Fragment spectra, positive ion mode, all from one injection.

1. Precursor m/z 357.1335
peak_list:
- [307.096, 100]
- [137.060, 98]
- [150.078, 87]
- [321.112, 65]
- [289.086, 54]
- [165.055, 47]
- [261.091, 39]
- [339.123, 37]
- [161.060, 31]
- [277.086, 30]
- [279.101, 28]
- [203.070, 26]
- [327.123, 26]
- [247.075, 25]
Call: Ion formula C20H21O6+; adduct and structure open. Elutes at 169 s.
Peak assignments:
  137.060 = C8H9O2+
  161.060 = C10H9O2+
  165.055 = C9H9O3+
  203.070 = C12H11O3+
  247.075 = C17H11O2+
  261.091 = C18H13O2+ (C2H8O4 lost)
  277.086 = C18H13O3+ (C2H8O3 lost)
  279.101 = C18H15O3+ (C2H6O3 lost)
  289.086 = C19H13O3+ (CH8O3 lost)
  307.096 = C19H15O4+ (CH6O2 lost)
  321.112 = C20H17O4+ (2 H2O lost)
  327.123 = C19H19O5+ (CH2O lost)
  339.123 = C20H19O5+ (H2O lost)

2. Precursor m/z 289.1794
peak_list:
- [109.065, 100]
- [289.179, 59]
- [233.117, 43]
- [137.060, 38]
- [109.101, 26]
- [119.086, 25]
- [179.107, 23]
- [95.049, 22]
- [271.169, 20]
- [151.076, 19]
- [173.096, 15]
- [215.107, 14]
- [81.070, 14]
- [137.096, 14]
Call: Ion formula C18H25O3+; adduct and structure open. Elutes at 170 s.
Peak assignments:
  81.070 = C6H9+
  95.049 = C6H7O+
  109.065 = C7H9O+
  109.101 = C8H13+
  119.086 = C9H11+
  137.060 = C8H9O2+
  137.096 = C9H13O+
  151.076 = C9H11O2+
  173.096 = C12H13O+
  179.107 = C11H15O2+
  215.107 = C14H15O2+ (C4H10O lost)
  233.117 = C14H17O3+ (C4H8 lost)
  271.169 = C18H23O2+ (H2O lost)
  289.179 = precursor

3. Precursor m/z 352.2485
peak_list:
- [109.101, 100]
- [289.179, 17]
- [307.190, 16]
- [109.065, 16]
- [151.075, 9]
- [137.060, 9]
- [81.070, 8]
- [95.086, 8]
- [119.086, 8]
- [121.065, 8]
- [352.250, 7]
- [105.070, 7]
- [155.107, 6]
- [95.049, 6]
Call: Ion formula C20H34NO4+; adduct and structure open. Likely class: Prenol lipids. Elutes at 170 s.
Peak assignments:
  81.070 = C6H9+
  95.049 = C6H7O+
  95.086 = C7H11+
  105.070 = C8H9+
  109.065 = C7H9O+
  109.101 = C8H13+
  119.086 = C9H11+
  121.065 = C8H9O+
  137.060 = C8H9O2+
  151.075 = C9H11O2+
  155.107 = C9H15O2+
  289.179 = C18H25O3+ (C2H9NO lost)
  307.190 = C18H27O4+ (C2H7N lost)
  352.250 = precursor

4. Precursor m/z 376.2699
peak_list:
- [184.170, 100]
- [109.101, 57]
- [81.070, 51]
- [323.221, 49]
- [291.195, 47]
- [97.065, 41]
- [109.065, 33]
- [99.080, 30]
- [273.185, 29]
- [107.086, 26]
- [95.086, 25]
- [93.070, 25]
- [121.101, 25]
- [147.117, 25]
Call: Ion formula C19H38NO6+; adduct and structure open. Elutes at 171 s.
Peak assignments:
  81.070 = C6H9+
  93.070 = C7H9+
  95.086 = C7H11+
  97.065 = C6H9O+
  99.080 = C6H11O+
  107.086 = C8H11+
  109.065 = C7H9O+
  109.101 = C8H13+
  121.101 = C9H13+
  147.117 = C11H15+
  184.170 = C11H22NO+
  273.185 = C18H25O2+
  291.195 = C18H27O3+ (CH11NO3 lost)
  323.221 = C19H31O4+ (2 H2O + NH3 lost)

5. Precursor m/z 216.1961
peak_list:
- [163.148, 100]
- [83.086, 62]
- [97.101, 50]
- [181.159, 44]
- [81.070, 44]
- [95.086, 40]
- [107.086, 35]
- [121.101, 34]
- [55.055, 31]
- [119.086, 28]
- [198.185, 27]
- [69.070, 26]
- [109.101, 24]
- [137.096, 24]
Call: Ion formula C12H26NO2+; adduct and structure open. Elutes at 171 s.
Peak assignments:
  55.055 = C4H7+
  69.070 = C5H9+
  81.070 = C6H9+
  83.086 = C6H11+
  95.086 = C7H11+
  97.101 = C7H13+
  107.086 = C8H11+
  109.101 = C8H13+
  121.101 = C9H13+ (C3H13NO2 lost)
  163.148 = C12H19+ (2 H2O + NH3 lost)
  181.159 = C12H21O+ (H2O + NH3 lost)
  198.185 = C12H24NO+ (H2O lost)

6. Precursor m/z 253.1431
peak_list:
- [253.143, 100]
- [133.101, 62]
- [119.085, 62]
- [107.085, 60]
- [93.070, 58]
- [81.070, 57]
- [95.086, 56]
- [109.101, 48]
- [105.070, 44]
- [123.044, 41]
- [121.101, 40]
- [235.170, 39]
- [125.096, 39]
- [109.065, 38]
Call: Ion formula C14H21O4+; adduct and structure open. Elutes at 172 s.
Peak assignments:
  81.070 = C6H9+
  93.070 = C7H9+
  95.086 = C7H11+
  105.070 = C8H9+
  107.085 = C8H11+
  109.065 = C7H9O+
  109.101 = C8H13+
  119.085 = C9H11+
  121.101 = C9H13+
  123.044 = C7H7O2+
  125.096 = C8H13O+
  133.101 = C10H13+
  253.143 = precursor

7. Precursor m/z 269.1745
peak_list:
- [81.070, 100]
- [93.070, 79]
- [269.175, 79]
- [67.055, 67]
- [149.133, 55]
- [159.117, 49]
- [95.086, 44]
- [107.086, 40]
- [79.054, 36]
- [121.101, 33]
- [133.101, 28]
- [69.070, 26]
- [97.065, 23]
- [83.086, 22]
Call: Ion formula C15H25O4+; adduct and structure open. Elutes at 174 s.
Peak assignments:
  67.055 = C5H7+
  69.070 = C5H9+
  79.054 = C6H7+
  81.070 = C6H9+
  83.086 = C6H11+
  93.070 = C7H9+
  95.086 = C7H11+
  97.065 = C6H9O+
  107.086 = C8H11+
  121.101 = C9H13+
  133.101 = C10H13+
  149.133 = C11H17+
  159.117 = C12H15+
  269.175 = precursor

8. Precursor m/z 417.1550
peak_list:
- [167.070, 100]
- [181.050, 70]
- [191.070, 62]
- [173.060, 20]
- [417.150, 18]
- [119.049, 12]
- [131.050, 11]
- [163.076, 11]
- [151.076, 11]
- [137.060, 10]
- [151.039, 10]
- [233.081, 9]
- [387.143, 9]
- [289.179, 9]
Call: Ion formula C22H25O8+; adduct and structure open. Elutes at 174 s.
Peak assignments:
  119.049 = C8H7O+
  131.050 = C9H7O+
  137.060 = C8H9O2+
  151.039 = C8H7O3+
  151.076 = C9H11O2+
  163.076 = C10H11O2+
  167.070 = C9H11O3+
  173.060 = C11H9O2+
  181.050 = C9H9O4+
  191.070 = C11H11O3+
  233.081 = C13H13O4+
  387.143 = C21H23O7+ (CH2O lost)
  417.150 = precursor

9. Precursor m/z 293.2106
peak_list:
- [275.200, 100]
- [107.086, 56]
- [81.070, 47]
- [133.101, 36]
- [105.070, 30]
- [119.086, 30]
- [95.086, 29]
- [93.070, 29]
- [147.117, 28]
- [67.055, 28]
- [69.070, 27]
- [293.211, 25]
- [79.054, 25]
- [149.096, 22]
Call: Ion formula C18H29O3+; adduct and structure open. Likely class: Fatty Acyls. Elutes at 175 s.
Peak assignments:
  67.055 = C5H7+
  69.070 = C5H9+
  79.054 = C6H7+
  81.070 = C6H9+
  93.070 = C7H9+
  95.086 = C7H11+
  105.070 = C8H9+
  107.086 = C8H11+
  119.086 = C9H11+
  133.101 = C10H13+
  147.117 = C11H15+
  149.096 = C10H13O+
  275.200 = C18H27O2+ (H2O lost)
  293.211 = precursor

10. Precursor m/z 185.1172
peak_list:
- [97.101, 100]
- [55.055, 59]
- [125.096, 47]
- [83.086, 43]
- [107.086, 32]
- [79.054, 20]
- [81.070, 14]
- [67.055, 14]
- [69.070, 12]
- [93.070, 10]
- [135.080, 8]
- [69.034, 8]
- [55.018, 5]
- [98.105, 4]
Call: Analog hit: Azelaic acid | O=C(O)CCCCCCCC(=O)O | [M+H-H2O]+ | delta +14.0157 | +CH2. That gives C10H17O3+. Suggests one more CH2 (methylated form or homolog). Treat the relationship as a lead only. Elutes at 175 s.
Peak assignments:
  55.018 = C3H3O+
  55.055 = C4H7+
  67.055 = C5H7+
  69.034 = C4H5O+
  69.070 = C5H9+
  79.054 = C6H7+
  81.070 = C6H9+
  83.086 = C6H11+
  93.070 = C7H9+ (C3H8O3 lost)
  97.101 = C7H13+ (C3H4O3 lost)
  107.086 = C8H11+ (C2H6O3 lost)
  125.096 = C8H13O+ (C2H4O2 lost)
  135.080 = C9H11O+ (CH6O2 lost)

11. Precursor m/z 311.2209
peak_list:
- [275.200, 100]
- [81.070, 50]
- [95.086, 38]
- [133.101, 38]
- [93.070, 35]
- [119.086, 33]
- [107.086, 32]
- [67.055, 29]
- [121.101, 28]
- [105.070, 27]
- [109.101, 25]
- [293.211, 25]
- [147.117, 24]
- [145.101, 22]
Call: Ion formula C18H31O4+; adduct and structure open. Likely class: Fatty Acyls. Elutes at 176 s.
Peak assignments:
  67.055 = C5H7+
  81.070 = C6H9+
  93.070 = C7H9+
  95.086 = C7H11+
  105.070 = C8H9+
  107.086 = C8H11+
  109.101 = C8H13+
  119.086 = C9H11+
  121.101 = C9H13+
  133.101 = C10H13+
  145.101 = C11H13+
  147.117 = C11H15+
  275.200 = C18H27O2+ (2 H2O lost)
  293.211 = C18H29O3+ (H2O lost)

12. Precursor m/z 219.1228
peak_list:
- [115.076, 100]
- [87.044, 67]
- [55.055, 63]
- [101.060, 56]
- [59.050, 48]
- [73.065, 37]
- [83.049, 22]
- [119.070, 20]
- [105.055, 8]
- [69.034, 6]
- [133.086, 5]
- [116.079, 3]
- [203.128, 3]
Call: Ion C10H19O5+, likely [M+H]+ of C10H18O5; structure open. Elutes at 176 s.
Candidates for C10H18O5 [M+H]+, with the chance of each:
  3-(3-hydroxypentanoyloxy)pentanoic acid, CCC(O)CC(=O)OC(CC)CC(=O)O: 4%
  methyl 3-(3-hydroxybutanoyloxy)pentanoate, CCC(CC(=O)OC)OC(=O)CC(C)O: 4%
  3-(3-hydroxyhexanoyloxy)butanoic acid, CCCC(O)CC(=O)OC(C)CC(=O)O: 4%
  not listed: 88%
Peak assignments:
  55.055 = C4H7+
  59.050 = C3H7O+
  69.034 = C4H5O+
  73.065 = C4H9O+
  83.049 = C5H7O+
  87.044 = C4H7O2+
  101.060 = C5H9O2+
  105.055 = C4H9O3+
  115.076 = C6H11O2+
  119.070 = C5H11O3+
  133.086 = C6H13O3+ (C4H6O2 lost)

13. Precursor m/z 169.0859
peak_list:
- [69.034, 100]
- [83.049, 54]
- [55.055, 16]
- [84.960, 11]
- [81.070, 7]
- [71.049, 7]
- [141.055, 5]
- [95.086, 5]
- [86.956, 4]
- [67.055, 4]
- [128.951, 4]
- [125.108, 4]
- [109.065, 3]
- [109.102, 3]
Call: Ion formula C9H13O3+; adduct and structure open. Elutes at 177 s.
Peak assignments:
  55.055 = C4H7+
  69.034 = C4H5O+
  71.049 = C4H7O+ (C5H6O2 lost)
  81.070 = C6H9+ (C3H4O3 lost)
  83.049 = C5H7O+ (C4H6O2 lost)
  95.086 = C7H11+ (C2H2O3 lost)
  141.055 = C7H9O3+ (C2H4 lost)

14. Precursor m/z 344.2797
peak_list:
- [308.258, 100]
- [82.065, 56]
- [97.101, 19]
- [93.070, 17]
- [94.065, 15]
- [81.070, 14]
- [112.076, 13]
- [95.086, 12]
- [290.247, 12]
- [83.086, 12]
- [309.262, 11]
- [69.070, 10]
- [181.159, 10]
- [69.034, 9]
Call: Ion formula C19H38NO4+; adduct and structure open. Elutes at 178 s.
Peak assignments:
  69.034 = C4H5O+
  69.070 = C5H9+
  81.070 = C6H9+
  82.065 = C5H8N+
  83.086 = C6H11+
  93.070 = C7H9+
  94.065 = C6H8N+
  95.086 = C7H11+
  97.101 = C7H13+
  112.076 = C6H10NO+
  181.159 = C12H21O+
  290.247 = C19H32NO+ (3 H2O lost)
  308.258 = C19H34NO2+ (2 H2O lost)

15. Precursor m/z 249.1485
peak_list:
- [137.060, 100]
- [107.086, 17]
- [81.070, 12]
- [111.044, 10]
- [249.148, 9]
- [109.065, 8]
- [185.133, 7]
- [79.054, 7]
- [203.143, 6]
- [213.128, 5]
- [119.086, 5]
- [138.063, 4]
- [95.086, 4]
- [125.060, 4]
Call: Ion formula C15H21O3+; adduct and structure open. Elutes at 181 s.
Peak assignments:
  79.054 = C6H7+
  81.070 = C6H9+
  95.086 = C7H11+
  107.086 = C8H11+
  109.065 = C7H9O+
  111.044 = C6H7O2+
  119.086 = C9H11+
  125.060 = C7H9O2+
  137.060 = C8H9O2+
  185.133 = C14H17+ (CH2O2 + H2O lost)
  203.143 = C14H19O+ (CH2O2 lost)
  213.128 = C15H17O+ (2 H2O lost)
  249.148 = precursor

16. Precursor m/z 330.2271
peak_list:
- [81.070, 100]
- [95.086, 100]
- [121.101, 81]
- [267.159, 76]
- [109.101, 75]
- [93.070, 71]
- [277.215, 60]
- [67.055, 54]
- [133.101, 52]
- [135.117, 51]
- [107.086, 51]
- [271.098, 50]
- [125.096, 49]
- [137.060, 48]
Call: Ion C17H32NO5+, likely [M+NH4]+ of C17H28O5; structure open. Elutes at 182 s.
Peak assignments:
  67.055 = C5H7+
  81.070 = C6H9+
  93.070 = C7H9+
  95.086 = C7H11+
  107.086 = C8H11+
  109.101 = C8H13+
  121.101 = C9H13+
  125.096 = C8H13O+
  133.101 = C10H13+
  135.117 = C10H15+
  137.060 = C8H9O2+
  267.159 = C15H23O4+ (C2H9NO lost)

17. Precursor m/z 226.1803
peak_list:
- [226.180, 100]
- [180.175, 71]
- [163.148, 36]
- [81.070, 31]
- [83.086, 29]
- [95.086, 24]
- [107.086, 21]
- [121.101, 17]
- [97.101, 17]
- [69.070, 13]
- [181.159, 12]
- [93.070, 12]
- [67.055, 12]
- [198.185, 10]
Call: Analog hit: FA 13:1;O2 | [M+H-H2O]+ | delta -0.9840 | +HN -O. Ion formula C13H24NO2+. Most simply O replaced by NH (such as acid to amide), position undetermined. Treat the relationship as a lead only. Elutes at 182 s.
Peak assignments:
  67.055 = C5H7+
  69.070 = C5H9+
  81.070 = C6H9+
  83.086 = C6H11+
  93.070 = C7H9+
  95.086 = C7H11+
  97.101 = C7H13+
  107.086 = C8H11+
  121.101 = C9H13+
  163.148 = C12H19+ (CH5NO2 lost)
  180.175 = C12H22N+ (CH2O2 lost)
  181.159 = C12H21O+ (CH3NO lost)
  226.180 = precursor

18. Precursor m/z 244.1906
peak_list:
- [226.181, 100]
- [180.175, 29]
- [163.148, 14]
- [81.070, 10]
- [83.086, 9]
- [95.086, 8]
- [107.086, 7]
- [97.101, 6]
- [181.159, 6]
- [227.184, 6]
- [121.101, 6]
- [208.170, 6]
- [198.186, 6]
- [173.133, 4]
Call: Ion C13H26NO3+, likely [M+H]+ of C13H25NO3; structure open. Likely class: Fatty Acyls. Elutes at 182 s.
Candidates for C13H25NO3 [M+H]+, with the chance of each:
  13-amino-13-oxotridecanoic acid, NC(=O)CCCCCCCCCCCC(=O)O (in silico): 21%
  not listed: 79%
Peak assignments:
  81.070 = C6H9+
  83.086 = C6H11+
  95.086 = C7H11+
  97.101 = C7H13+
  107.086 = C8H11+
  121.101 = C9H13+
  163.148 = C12H19+ (CH7NO3 lost)
  173.133 = C13H17+ (H9NO3 lost)
  180.175 = C12H22N+ (CH2O2 + H2O lost)
  181.159 = C12H21O+ (CH5NO2 lost)
  198.186 = C12H24NO+ (CH2O2 lost)
  208.170 = C13H22NO+ (2 H2O lost)
  226.181 = C13H24NO2+ (H2O lost)

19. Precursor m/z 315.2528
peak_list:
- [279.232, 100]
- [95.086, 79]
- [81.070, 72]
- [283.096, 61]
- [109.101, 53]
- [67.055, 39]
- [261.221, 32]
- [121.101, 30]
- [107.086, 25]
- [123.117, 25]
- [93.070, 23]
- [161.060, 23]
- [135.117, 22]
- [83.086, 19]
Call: Ion C18H35O4+, likely [M+H]+ of C18H34O4; structure open. Elutes at 183 s.
Candidates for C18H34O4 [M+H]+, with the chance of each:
  18-hydroxy-(9,10)-epoxy-octadecanoate, O=C(O)CCCCCCCC1OC1CCCCCCCCO: 10%
  not listed: 90%
Peak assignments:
  67.055 = C5H7+
  81.070 = C6H9+
  83.086 = C6H11+
  93.070 = C7H9+
  95.086 = C7H11+
  107.086 = C8H11+
  109.101 = C8H13+
  121.101 = C9H13+
  123.117 = C9H15+
  135.117 = C10H15+
  261.221 = C18H29O+ (3 H2O lost)
  279.232 = C18H31O2+ (2 H2O lost)

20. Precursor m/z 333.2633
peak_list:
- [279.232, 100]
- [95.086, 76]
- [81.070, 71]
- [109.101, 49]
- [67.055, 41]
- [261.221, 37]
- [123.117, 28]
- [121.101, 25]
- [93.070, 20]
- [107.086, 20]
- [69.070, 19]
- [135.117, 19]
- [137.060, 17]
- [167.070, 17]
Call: Level 3: related to the [M+H]+ ion of 13,14-dihydro Prostaglandin F1-alpha, CCCCCC(O)CCC1C(O)CC(O)C1CCCCCCC(=O)O, with -C2H2 (-26.0157 Da). That gives C18H36O5 ([M+H]+). Likely change: C2H2 fewer. The scaffold is a hypothesis. Elutes at 183 s.
Peak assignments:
  67.055 = C5H7+
  69.070 = C5H9+
  81.070 = C6H9+
  93.070 = C7H9+
  95.086 = C7H11+
  107.086 = C8H11+
  109.101 = C8H13+
  121.101 = C9H13+
  123.117 = C9H15+
  135.117 = C10H15+
  261.221 = C18H29O+ (H8O4 lost)
  279.232 = C18H31O2+ (3 H2O lost)

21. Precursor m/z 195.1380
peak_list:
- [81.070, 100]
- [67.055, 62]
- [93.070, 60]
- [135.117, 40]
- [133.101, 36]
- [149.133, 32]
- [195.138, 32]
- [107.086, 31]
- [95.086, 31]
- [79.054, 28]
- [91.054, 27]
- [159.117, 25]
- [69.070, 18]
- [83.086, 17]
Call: Ion formula C12H19O2+; adduct and structure open. Elutes at 184 s.
Peak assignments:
  67.055 = C5H7+
  69.070 = C5H9+
  79.054 = C6H7+
  81.070 = C6H9+
  83.086 = C6H11+
  91.054 = C7H7+
  93.070 = C7H9+
  95.086 = C7H11+
  107.086 = C8H11+ (C4H8O2 lost)
  133.101 = C10H13+ (C2H6O2 lost)
  135.117 = C10H15+ (C2H4O2 lost)
  149.133 = C11H17+ (CH2O2 lost)
  159.117 = C12H15+ (2 H2O lost)
  195.138 = precursor

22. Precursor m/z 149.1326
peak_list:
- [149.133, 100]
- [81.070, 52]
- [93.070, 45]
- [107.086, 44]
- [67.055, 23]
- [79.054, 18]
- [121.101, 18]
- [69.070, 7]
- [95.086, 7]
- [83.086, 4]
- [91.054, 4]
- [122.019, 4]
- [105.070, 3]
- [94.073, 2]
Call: Ion formula C11H17+; adduct and structure open. Elutes at 184 s.
Peak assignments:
  67.055 = C5H7+ (C6H10 lost)
  69.070 = C5H9+ (C6H8 lost)
  79.054 = C6H7+ (C5H10 lost)
  81.070 = C6H9+ (C5H8 lost)
  83.086 = C6H11+ (C5H6 lost)
  91.054 = C7H7+ (C4H10 lost)
  93.070 = C7H9+ (C4H8 lost)
  95.086 = C7H11+ (C4H6 lost)
  105.070 = C8H9+ (C3H8 lost)
  107.086 = C8H11+ (C3H6 lost)
  121.101 = C9H13+ (C2H4 lost)
  149.133 = precursor

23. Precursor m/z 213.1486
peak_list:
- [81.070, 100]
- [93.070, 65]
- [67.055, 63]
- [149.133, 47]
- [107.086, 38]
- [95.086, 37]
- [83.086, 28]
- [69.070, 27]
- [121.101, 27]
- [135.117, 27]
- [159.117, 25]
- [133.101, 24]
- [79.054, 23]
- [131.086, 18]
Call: Ion formula C12H21O3+; adduct and structure open. Elutes at 185 s.
Peak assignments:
  67.055 = C5H7+
  69.070 = C5H9+
  79.054 = C6H7+
  81.070 = C6H9+
  83.086 = C6H11+
  93.070 = C7H9+
  95.086 = C7H11+
  107.086 = C8H11+
  121.101 = C9H13+ (C3H8O3 lost)
  131.086 = C10H11+ (C2H10O3 lost)
  133.101 = C10H13+ (C2H8O3 lost)
  135.117 = C10H15+ (C2H6O3 lost)
  149.133 = C11H17+ (CH2O2 + H2O lost)
  159.117 = C12H15+ (3 H2O lost)

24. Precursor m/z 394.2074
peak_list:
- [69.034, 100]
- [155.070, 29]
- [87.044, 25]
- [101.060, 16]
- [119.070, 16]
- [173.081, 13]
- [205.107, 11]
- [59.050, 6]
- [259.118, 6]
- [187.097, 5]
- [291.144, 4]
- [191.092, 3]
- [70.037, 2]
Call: Ion C17H32NO9+, likely [M+NH4]+ of C17H28O9; structure open. Likely class: Carboxylic acids and derivatives. Elutes at 185 s.
Candidates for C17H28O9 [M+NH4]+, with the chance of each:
  COC(=O)CC(C)OC(=O)CC(C)OC(=O)CC(C)OC(=O)CC(C)O (in silico): 18%
  not listed: 82%
Peak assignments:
  59.050 = C3H7O+
  69.034 = C4H5O+
  87.044 = C4H7O2+
  101.060 = C5H9O2+
  119.070 = C5H11O3+
  155.070 = C8H11O3+
  173.081 = C8H13O4+
  187.097 = C9H15O4+
  205.107 = C9H17O5+
  259.118 = C12H19O6+
  291.144 = C13H23O7+

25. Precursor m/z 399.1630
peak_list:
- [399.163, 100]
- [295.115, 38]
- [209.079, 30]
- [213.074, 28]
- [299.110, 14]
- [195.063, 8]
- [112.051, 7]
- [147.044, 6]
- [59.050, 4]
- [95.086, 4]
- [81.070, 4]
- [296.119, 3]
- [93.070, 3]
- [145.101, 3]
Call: Ion C17H28NaO9+, likely [M+Na]+ of C17H28O9; structure open. Likely class: Carboxylic acids and derivatives. Elutes at 186 s.
Candidates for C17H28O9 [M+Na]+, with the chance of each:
  COC(=O)CC(C)OC(=O)CC(C)OC(=O)CC(C)OC(=O)CC(C)O (in silico): 15%
  not listed: 85%
Peak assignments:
  59.050 = C3H7O+
  81.070 = C6H9+
  93.070 = C7H9+
  95.086 = C7H11+
  145.101 = C11H13+
  147.044 = C9H7O2+
  195.063 = C8H12NaO4+
  209.079 = C9H14NaO4+
  213.074 = C8H14NaO5+
  295.115 = C13H20NaO6+
  299.110 = C12H20NaO7+
  399.163 = precursor

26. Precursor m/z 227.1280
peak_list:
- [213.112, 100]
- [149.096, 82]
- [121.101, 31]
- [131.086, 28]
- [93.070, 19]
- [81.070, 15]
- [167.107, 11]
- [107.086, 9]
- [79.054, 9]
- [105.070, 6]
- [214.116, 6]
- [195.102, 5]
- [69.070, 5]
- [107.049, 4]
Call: Ion C12H19O4+, likely [M+H]+ of C12H18O4; structure open. Elutes at 186 s.
Peak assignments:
  69.070 = C5H9+
  79.054 = C6H7+
  81.070 = C6H9+
  93.070 = C7H9+
  105.070 = C8H9+
  107.086 = C8H11+
  121.101 = C9H13+
  131.086 = C10H11+ (C2H8O4 lost)
  149.096 = C10H13O+ (C2H6O3 lost)
  167.107 = C10H15O2+ (C2H4O2 lost)
  195.102 = C11H15O3+ (CH4O lost)
  213.112 = C11H17O4+ (CH2 lost)

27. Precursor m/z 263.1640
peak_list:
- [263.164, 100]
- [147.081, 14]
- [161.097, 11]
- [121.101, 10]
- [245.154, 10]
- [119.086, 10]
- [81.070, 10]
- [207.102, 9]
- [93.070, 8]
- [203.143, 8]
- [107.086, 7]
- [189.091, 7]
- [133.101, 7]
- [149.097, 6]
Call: Ion formula C16H23O3+; adduct and structure open. Elutes at 186 s.
Peak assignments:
  81.070 = C6H9+
  93.070 = C7H9+
  107.086 = C8H11+
  119.086 = C9H11+
  121.101 = C9H13+
  133.101 = C10H13+
  147.081 = C10H11O+
  149.097 = C10H13O+
  161.097 = C11H13O+
  189.091 = C12H13O2+ (C4H10O lost)
  203.143 = C14H19O+ (C2H4O2 lost)
  207.102 = C12H15O3+ (C4H8 lost)
  245.154 = C16H21O2+ (H2O lost)
  263.164 = precursor

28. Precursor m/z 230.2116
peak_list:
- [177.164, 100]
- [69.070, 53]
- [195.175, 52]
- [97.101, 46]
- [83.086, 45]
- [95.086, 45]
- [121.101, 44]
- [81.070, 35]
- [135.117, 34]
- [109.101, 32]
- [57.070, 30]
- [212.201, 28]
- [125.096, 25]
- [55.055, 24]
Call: Ion formula C13H28NO2+; adduct and structure open. Likely class: Fatty Acyls. Elutes at 187 s.
Peak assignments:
  55.055 = C4H7+
  57.070 = C4H9+
  69.070 = C5H9+
  81.070 = C6H9+
  83.086 = C6H11+
  95.086 = C7H11+
  97.101 = C7H13+
  109.101 = C8H13+
  121.101 = C9H13+
  125.096 = C8H13O+
  135.117 = C10H15+ (C3H13NO2 lost)
  177.164 = C13H21+ (2 H2O + NH3 lost)
  195.175 = C13H23O+ (H2O + NH3 lost)
  212.201 = C13H26NO+ (H2O lost)

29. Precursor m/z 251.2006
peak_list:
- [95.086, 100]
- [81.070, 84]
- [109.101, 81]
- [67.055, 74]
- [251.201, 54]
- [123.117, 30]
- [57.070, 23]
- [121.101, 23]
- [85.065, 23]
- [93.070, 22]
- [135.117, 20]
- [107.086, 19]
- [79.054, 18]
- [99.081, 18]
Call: Ion formula C16H27O2+; adduct and structure open. Likely class: Fatty Acyls. Elutes at 188 s.
Peak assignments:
  57.070 = C4H9+
  67.055 = C5H7+
  79.054 = C6H7+
  81.070 = C6H9+
  85.065 = C5H9O+
  93.070 = C7H9+
  95.086 = C7H11+
  99.081 = C6H11O+
  107.086 = C8H11+
  109.101 = C8H13+
  121.101 = C9H13+
  123.117 = C9H15+
  135.117 = C10H15+
  251.201 = precursor

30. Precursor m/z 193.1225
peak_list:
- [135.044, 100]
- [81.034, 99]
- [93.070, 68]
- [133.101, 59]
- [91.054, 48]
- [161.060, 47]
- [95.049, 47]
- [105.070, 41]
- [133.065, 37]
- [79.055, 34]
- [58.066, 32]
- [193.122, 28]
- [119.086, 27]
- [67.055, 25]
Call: Ion formula C12H17O2+; adduct and structure open. Possibly formed in the source. Elutes at 189 s.
Peak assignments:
  67.055 = C5H7+
  79.055 = C6H7+
  81.034 = C5H5O+
  91.054 = C7H7+
  93.070 = C7H9+
  95.049 = C6H7O+ (C6H10O lost)
  105.070 = C8H9+ (C4H8O2 lost)
  119.086 = C9H11+ (C3H6O2 lost)
  133.065 = C9H9O+ (C3H8O lost)
  133.101 = C10H13+ (C2H4O2 lost)
  135.044 = C8H7O2+ (C4H10 lost)
  193.122 = precursor

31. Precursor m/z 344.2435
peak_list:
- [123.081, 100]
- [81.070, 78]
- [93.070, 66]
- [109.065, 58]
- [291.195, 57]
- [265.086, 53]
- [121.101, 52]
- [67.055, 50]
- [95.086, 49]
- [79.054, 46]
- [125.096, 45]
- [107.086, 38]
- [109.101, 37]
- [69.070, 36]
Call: Ion C18H34NO5+, likely [M+NH4]+ of C18H30O5; structure open. Elutes at 189 s.
Candidates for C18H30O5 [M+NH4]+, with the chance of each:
  CCC1OC1CC1OC1CC1OC1CCCCCCCC(=O)O: 10%
  not listed: 90%
Peak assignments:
  67.055 = C5H7+
  69.070 = C5H9+
  79.054 = C6H7+
  81.070 = C6H9+
  93.070 = C7H9+
  95.086 = C7H11+
  107.086 = C8H11+
  109.065 = C7H9O+
  109.101 = C8H13+
  121.101 = C9H13+
  123.081 = C8H11O+
  125.096 = C8H13O+
  291.195 = C18H27O3+ (2 H2O + NH3 lost)

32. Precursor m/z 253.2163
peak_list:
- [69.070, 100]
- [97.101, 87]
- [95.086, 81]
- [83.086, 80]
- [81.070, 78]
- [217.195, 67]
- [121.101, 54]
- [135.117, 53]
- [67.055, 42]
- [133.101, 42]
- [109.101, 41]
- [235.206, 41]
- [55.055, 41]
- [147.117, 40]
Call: Ion formula C16H29O2+; adduct and structure open. Likely class: Fatty Acyls. Elutes at 190 s.
Peak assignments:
  55.055 = C4H7+
  67.055 = C5H7+
  69.070 = C5H9+
  81.070 = C6H9+
  83.086 = C6H11+
  95.086 = C7H11+
  97.101 = C7H13+
  109.101 = C8H13+
  121.101 = C9H13+
  133.101 = C10H13+
  135.117 = C10H15+
  217.195 = C16H25+ (2 H2O lost)
  235.206 = C16H27O+ (H2O lost)

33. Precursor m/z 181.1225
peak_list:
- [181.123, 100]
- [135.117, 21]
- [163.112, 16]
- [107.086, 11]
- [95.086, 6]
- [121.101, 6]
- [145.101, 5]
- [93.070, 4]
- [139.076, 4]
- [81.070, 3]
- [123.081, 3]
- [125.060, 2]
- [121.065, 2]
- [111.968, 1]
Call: C11H16O2, seen as [M+H]+. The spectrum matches Dihydroactinidiolide, CC1(C)CCCC2(C)OC(=O)C=C12 (MSI level 2). Class: Benzofurans. Elutes at 190 s.
Peak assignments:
  81.070 = C6H9+
  93.070 = C7H9+ (C4H8O2 lost)
  95.086 = C7H11+ (C4H6O2 lost)
  107.086 = C8H11+ (C3H6O2 lost)
  121.065 = C8H9O+ (C3H8O lost)
  121.101 = C9H13+ (C2H4O2 lost)
  123.081 = C8H11O+ (C3H6O lost)
  125.060 = C7H9O2+ (C4H8 lost)
  135.117 = C10H15+ (CH2O2 lost)
  139.076 = C8H11O2+ (C3H6 lost)
  145.101 = C11H13+ (2 H2O lost)
  163.112 = C11H15O+ (H2O lost)
  181.123 = precursor

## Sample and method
Source given for the study: environmental samples
Instrument: Q Exactive
Preparation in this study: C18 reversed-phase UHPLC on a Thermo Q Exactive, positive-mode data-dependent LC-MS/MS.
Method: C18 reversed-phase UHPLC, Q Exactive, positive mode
Project: EMP 500 Metabolomics
Accession: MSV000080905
